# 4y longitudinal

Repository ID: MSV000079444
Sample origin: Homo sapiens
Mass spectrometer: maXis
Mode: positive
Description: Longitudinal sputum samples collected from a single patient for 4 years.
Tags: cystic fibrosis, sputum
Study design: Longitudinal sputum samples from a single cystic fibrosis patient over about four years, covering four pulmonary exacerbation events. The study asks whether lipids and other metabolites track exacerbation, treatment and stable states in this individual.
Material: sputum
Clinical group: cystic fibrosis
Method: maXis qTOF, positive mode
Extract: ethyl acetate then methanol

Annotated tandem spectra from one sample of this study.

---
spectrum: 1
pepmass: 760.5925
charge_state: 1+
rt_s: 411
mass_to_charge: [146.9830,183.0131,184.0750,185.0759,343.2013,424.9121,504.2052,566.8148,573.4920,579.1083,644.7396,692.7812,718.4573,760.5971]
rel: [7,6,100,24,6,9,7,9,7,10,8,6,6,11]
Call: Lipid PC 34:1 (C42H82NO8P, [M+H]+); chains and positions are not fixed.

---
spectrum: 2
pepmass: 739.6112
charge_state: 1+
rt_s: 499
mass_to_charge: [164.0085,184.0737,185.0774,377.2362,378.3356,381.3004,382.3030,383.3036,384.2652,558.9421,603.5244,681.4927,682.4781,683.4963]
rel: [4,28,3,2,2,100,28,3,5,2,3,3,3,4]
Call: The ion is C42H84NaO8+.

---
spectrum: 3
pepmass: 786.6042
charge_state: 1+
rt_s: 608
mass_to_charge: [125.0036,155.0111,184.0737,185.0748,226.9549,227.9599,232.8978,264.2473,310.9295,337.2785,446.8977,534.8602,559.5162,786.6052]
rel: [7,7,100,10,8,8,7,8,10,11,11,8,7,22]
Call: The ion is C44H85NO8P+. Class: Glycerophospholipids.

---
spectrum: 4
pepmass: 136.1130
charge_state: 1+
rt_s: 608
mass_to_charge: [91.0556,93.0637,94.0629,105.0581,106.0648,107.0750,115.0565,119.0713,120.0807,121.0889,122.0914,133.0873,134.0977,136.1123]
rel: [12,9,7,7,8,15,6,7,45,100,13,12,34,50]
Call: The ion is C9H14N+. Class: Pyridines and derivatives.

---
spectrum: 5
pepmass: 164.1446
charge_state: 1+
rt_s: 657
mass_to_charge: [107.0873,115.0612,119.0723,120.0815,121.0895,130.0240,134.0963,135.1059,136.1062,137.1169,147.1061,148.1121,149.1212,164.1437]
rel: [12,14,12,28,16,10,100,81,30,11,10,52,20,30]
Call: Ion C11H18N+, likely [M+H]+ of C11H17N; structure open. Class: Pyridines and derivatives.

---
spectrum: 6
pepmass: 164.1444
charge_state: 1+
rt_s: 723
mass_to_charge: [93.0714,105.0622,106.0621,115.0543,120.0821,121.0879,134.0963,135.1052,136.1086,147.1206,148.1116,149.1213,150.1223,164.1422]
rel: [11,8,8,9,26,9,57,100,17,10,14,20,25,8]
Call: Ion C11H18N+, likely [M+H]+ of C11H17N; structure open.

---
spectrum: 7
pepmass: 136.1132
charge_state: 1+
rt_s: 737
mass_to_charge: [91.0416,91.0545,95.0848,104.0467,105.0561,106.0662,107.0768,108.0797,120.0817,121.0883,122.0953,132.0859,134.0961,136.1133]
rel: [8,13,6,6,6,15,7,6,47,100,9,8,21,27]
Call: The ion is C9H14N+. Class: Pyridines and derivatives.
